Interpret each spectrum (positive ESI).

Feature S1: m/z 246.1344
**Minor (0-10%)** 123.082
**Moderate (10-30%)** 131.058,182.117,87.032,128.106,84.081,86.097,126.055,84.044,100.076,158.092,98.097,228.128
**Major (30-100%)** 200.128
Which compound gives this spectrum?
Ion formula C11H20NO5+; adduct and structure open. It comes off at 23 s.
Peak assignments: m/z 84.044 C4H6NO+ | m/z 84.081 C5H10N+ | m/z 86.097 C5H12N+ | m/z 98.097 C6H12N+ | m/z 100.076 C5H10NO+ | m/z 126.055 C6H8NO2+ | m/z 128.106 C7H14NO+ | m/z 182.117 C10H16NO2+ (loss of CH2O2 + H2O) | m/z 200.128 C10H18NO3+ (loss of CH2O2)

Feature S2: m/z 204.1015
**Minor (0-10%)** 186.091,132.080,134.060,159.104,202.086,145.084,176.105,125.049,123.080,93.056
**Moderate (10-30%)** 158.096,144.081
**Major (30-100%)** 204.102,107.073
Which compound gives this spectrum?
Ion formula C12H14NO2+; adduct and structure open. It comes off at 26 s.
Possible structures for C12H13NO2 [M+H]+ (probability): 0.11 Cc1ccc(Cc2ccc(CO)o2)cn1 (in silico) | 0.89 none of these
Peak assignments: m/z 93.056 C6H7N+• | m/z 107.073 C7H9N+• | m/z 134.060 C8H8NO+ (loss of C4H6O) | m/z 144.081 C10H10N+ (loss of C2H4O2) | m/z 158.096 C11H12N+ (loss of CH2O2) | m/z 159.104 C11H13N+• | m/z 186.091 C12H12NO+ (loss of H2O) | m/z 204.102 C12H14NO2+ (precursor)

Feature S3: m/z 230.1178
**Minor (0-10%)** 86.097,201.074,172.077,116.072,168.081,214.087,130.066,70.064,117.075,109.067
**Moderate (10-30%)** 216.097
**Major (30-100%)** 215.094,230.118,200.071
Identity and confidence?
C14H16NO2+; most likely C14H15NO2 as [M+H]+. No structure assigned. It comes off at 48 s.
Peak assignments: m/z 200.071 C12H10NO2+ (loss of C2H6) | m/z 215.094 C13H13NO2+• | m/z 230.118 C14H16NO2+ (precursor)

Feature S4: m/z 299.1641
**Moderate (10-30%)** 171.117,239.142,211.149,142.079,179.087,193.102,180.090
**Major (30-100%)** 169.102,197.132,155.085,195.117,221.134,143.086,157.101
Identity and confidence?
Ion formula C19H23O3+; adduct and structure open. It comes off at 233 s.
Peak assignments: m/z 143.086 C11H11+ | m/z 155.085 C12H11+ | m/z 157.101 C12H13+ | m/z 169.102 C13H13+ | m/z 171.117 C13H15+ | m/z 193.102 C15H13+ | m/z 195.117 C15H15+ | m/z 197.132 C15H17+ | m/z 211.149 C16H19+ (loss of C3H4O3)

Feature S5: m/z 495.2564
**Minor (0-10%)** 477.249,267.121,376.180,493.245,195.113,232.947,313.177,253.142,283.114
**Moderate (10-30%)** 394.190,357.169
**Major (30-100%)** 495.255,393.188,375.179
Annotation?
Ion formula C24H40NaO9+; adduct and structure open. It comes off at 235 s.
Peak assignments: m/z 253.142 C12H22NaO4+ | m/z 267.121 C12H20NaO5+ | m/z 313.177 C18H26NaO3+ | m/z 357.169 C21H25O5+ | m/z 393.188 C19H30NaO7+ | m/z 495.255 C24H40NaO9+ (precursor)

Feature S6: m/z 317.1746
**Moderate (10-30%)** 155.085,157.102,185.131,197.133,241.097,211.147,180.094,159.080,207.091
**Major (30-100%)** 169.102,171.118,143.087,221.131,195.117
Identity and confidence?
Ion formula C19H25O4+; adduct and structure open. This ion alone may not settle the call. It comes off at 235 s.
Peak assignments: m/z 143.087 C11H11+ | m/z 155.085 C12H11+ | m/z 157.102 C12H13+ | m/z 159.080 C11H11O+ | m/z 169.102 C13H13+ | m/z 171.118 C13H15+ | m/z 180.094 C14H12+• | m/z 195.117 C15H15+ | m/z 197.133 C15H17+

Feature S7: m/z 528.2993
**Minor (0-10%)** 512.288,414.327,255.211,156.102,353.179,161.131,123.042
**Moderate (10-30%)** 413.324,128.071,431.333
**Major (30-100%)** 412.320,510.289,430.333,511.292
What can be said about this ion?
C27H46NO7S+; most likely C27H45NO7S as [M+H]+. No structure assigned. It comes off at 241 s.
Peak assignments: m/z 128.071 C6H10NO2+ | m/z 430.333 C27H44NO3+ (loss of H2O4S) | m/z 510.289 C27H44NO6S+ (loss of H2O)

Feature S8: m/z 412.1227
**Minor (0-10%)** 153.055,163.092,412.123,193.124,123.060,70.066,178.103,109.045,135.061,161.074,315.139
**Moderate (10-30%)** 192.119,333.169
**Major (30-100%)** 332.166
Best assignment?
C19H23FNO6S+; most likely C19H22FNO6S as [M+H]+. No structure assigned. It comes off at 243 s.
Possible structures for C19H22FNO6S [M+H]+ (probability): 0.21 COc1cc(OCC2CNCCC2c2ccc(F)cc2)ccc1OS(=O)(=O)O | 0.04 COc1ccc(OCC2CNCCC2c2ccc(F)cc2)cc1OS(=O)(=O)O (in silico) | 0.03 COc1cc(OS(=O)(=O)O)ccc1OCC1CNCCC1c1ccc(F)cc1 (in silico) | 0.72 none of these
Peak assignments: m/z 70.066 C4H8N+ | m/z 123.060 C8H8F+ | m/z 153.055 C8H9O3+ | m/z 163.092 C11H12F+ | m/z 178.103 C11H13FN+ | m/z 192.119 C12H15FN+ | m/z 332.166 C19H23FNO3+ (loss of SO3) | m/z 412.123 C19H23FNO6S+ (precursor)

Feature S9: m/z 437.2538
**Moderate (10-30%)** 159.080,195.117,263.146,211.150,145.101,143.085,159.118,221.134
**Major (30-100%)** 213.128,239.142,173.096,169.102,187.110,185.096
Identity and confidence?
C24H37O7+; most likely C24H36O7 as [M+H]+. No structure assigned. It comes off at 248 s.
Possible structures for C24H36O7 [M+H]+ (probability): 0.20 CCC(C)C(=O)OC1CC(C)=CC2=CC(=O)C(C)C(CCC(O)CC(O)CC(=O)O)C21 | 0.05 CCC(C)C(=O)OC1(O)C(O)C(C)C=C2C=CC(C)C(CCC3CC(O)CC(=O)O3)C21 | 0.03 CCC(C)C(=O)OC1CC(C(=O)O)C=C2CCC(C)C(CCC3CC(O)CC(=O)O3)C21 | 0.72 none of these
Peak assignments: m/z 143.085 C11H11+ | m/z 145.101 C11H13+ | m/z 159.080 C11H11O+ | m/z 159.118 C12H15+ | m/z 169.102 C13H13+ | m/z 173.096 C12H13O+ | m/z 185.096 C13H13O+ | m/z 195.117 C15H15+ | m/z 213.128 C15H17O+ | m/z 239.142 C17H19O+

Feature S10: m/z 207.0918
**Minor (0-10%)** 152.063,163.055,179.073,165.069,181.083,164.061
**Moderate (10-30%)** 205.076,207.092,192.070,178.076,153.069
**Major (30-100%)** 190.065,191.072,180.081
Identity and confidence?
Ion formula C14H11N2+; adduct and structure open. It comes off at 257 s.
Peak assignments: m/z 153.069 C12H9+ (loss of C2H2N2) | m/z 163.055 C13H7+ (loss of CH4N2) | m/z 180.081 C13H10N+ (loss of HCN) | m/z 190.065 C14H8N+ (loss of NH3) | m/z 191.072 C14H9N+• | m/z 207.092 C14H11N2+ (precursor)

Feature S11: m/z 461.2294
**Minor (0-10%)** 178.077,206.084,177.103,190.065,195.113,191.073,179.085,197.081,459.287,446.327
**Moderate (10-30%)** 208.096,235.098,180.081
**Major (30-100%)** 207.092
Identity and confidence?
C25H29N6O3+; most likely C25H28N6O3 as [M+H]+. No structure assigned. It comes off at 266 s.
Peak assignments: m/z 177.103 C10H13N2O+ | m/z 180.081 C13H10N+ | m/z 190.065 C14H8N+ | m/z 195.113 C10H15N2O2+ | m/z 207.092 C14H11N2+ | m/z 235.098 C14H11N4+

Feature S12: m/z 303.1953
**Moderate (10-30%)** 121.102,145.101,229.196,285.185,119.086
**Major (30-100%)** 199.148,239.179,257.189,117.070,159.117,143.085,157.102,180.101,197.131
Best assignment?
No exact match. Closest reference: Quadrone, CC1(C)CC23C4COC(=O)C2CCC1C3CC4=O ([M+H]+ 249.1485), shifted by +54.0470 (+C4H6). (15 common, 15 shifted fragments) So [M+H]+ of C19H26O3. The scaffold is a hypothesis. It comes off at 284 s.
Peak assignments: m/z 117.070 C9H9+ | m/z 119.086 C9H11+ | m/z 121.102 C9H13+ | m/z 143.085 C11H11+ | m/z 145.101 C11H13+ | m/z 157.102 C12H13+ | m/z 159.117 C12H15+ | m/z 199.148 C15H19+ | m/z 229.196 C17H25+ (loss of C2H2O3) | m/z 239.179 C18H23+ (loss of CH2O2 + H2O) | m/z 257.189 C18H25O+ (loss of CH2O2) | m/z 285.185 C19H25O2+ (loss of H2O)

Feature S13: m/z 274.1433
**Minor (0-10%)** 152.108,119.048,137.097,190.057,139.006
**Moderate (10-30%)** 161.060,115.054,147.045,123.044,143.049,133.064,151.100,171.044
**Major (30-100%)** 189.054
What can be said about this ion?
Ion formula C16H20NO3+; adduct and structure open. It comes off at 291 s.
Peak assignments: m/z 115.054 C9H7+ | m/z 119.048 C8H7O+ | m/z 133.064 C9H9O+ | m/z 137.097 C9H13O+ | m/z 143.049 C10H7O+ | m/z 147.045 C9H7O2+ | m/z 152.108 C9H14NO+ | m/z 161.060 C10H9O2+ | m/z 171.044 C11H7O2+ | m/z 189.054 C11H9O3+ (loss of C5H11N)

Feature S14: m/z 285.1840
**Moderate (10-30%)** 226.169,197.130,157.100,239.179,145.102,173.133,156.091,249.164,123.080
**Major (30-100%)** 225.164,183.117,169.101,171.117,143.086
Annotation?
Ion formula C19H25O2+; adduct and structure open. It comes off at 420 s.
Possible structures (probability): 0.06 Monacolin J, CC1C=C2C=CC(C)C(CCC3CC(O)CC(=O)O3)C2C(O)C1 as [M+H-2H2O]+ | 0.04 Cc1ccc2c(c1CCC1CC(O)CC(=O)O1)CCC(C)C2 as [M+H-H2O]+ | 0.90 none of these
Peak assignments: m/z 143.086 C11H11+ | m/z 145.102 C11H13+ | m/z 157.100 C12H13+ | m/z 169.101 C13H13+ | m/z 171.117 C13H15+ | m/z 173.133 C13H17+ | m/z 183.117 C14H15+ | m/z 225.164 C17H21+ (loss of C2H4O2) | m/z 239.179 C18H23+ (loss of CH2O2) | m/z 249.164 C19H21+ (loss of 2 H2O)

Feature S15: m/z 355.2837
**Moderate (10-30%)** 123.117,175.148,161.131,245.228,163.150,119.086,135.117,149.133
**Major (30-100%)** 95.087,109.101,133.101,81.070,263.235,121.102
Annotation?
C21H39O4+; most likely C21H38O4 as [M+H]+. No structure assigned. It comes off at 483 s.
Peak assignments: m/z 81.070 C6H9+ | m/z 95.087 C7H11+ | m/z 109.101 C8H13+ | m/z 119.086 C9H11+ | m/z 121.102 C9H13+ | m/z 123.117 C9H15+ | m/z 133.101 C10H13+ | m/z 135.117 C10H15+ | m/z 149.133 C11H17+ | m/z 175.148 C13H19+ | m/z 245.228 C18H29+

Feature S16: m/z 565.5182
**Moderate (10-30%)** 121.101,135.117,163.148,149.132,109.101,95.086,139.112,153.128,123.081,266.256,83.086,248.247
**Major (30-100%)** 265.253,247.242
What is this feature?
Ion formula C36H69O4+; adduct and structure open. It comes off at 536 s.
Peak assignments: m/z 83.086 C6H11+ | m/z 95.086 C7H11+ | m/z 109.101 C8H13+ | m/z 121.101 C9H13+ | m/z 135.117 C10H15+ | m/z 139.112 C9H15O+ | m/z 149.132 C11H17+ | m/z 153.128 C10H17O+ | m/z 163.148 C12H19+ | m/z 247.242 C18H31+ | m/z 265.253 C18H33O+

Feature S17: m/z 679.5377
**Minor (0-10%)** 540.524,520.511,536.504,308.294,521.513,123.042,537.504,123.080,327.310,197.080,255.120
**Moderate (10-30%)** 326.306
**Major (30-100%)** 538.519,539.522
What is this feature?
Lipid PE-Cer 34:0;O3 (C36H75N2O7P, [M+H]+); chains and positions are not fixed. It comes off at 582 s.
Peak assignments: m/z 308.294 C20H38NO+ | m/z 326.306 C20H40NO2+ | m/z 520.511 C34H66NO2+ | m/z 536.504 C34H66NO3+ | m/z 538.519 C34H68NO3+

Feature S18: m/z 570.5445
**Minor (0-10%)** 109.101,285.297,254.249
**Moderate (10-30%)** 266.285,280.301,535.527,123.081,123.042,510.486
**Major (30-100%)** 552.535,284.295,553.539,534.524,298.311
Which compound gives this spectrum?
Lipid Cer 35:0;O3 (C35H71NO4, [M+H]+); chains and positions are not fixed. It comes off at 657 s.
Peak assignments: m/z 109.101 C8H13+ | m/z 266.285 C18H36N+ | m/z 280.301 C19H38N+ | m/z 284.295 C18H38NO+ | m/z 298.311 C19H40NO+ | m/z 510.486 C32H64NO3+ (loss of C3H8O) | m/z 534.524 C35H68NO2+ (loss of 2 H2O) | m/z 552.535 C35H70NO3+ (loss of H2O)

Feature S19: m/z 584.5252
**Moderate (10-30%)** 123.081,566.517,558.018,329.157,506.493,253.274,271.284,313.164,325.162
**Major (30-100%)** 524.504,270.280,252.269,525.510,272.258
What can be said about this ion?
Ion formula C35H70NO5+; adduct and structure open. It comes off at 668 s.
Peak assignments: m/z 252.269 C17H34N+ | m/z 270.280 C17H36NO+ | m/z 272.258 C16H34NO2+ | m/z 506.493 C33H64NO2+ (loss of C2H6O3) | m/z 524.504 C33H66NO3+ (loss of C2H4O2) | m/z 566.517 C35H68NO4+ (loss of H2O)

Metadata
Source given for the study: Homo sapiens
Instrument: maXis
This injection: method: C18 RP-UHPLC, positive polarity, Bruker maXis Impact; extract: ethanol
Title: CIAO C18-LC-MS/MS Positive Polarity
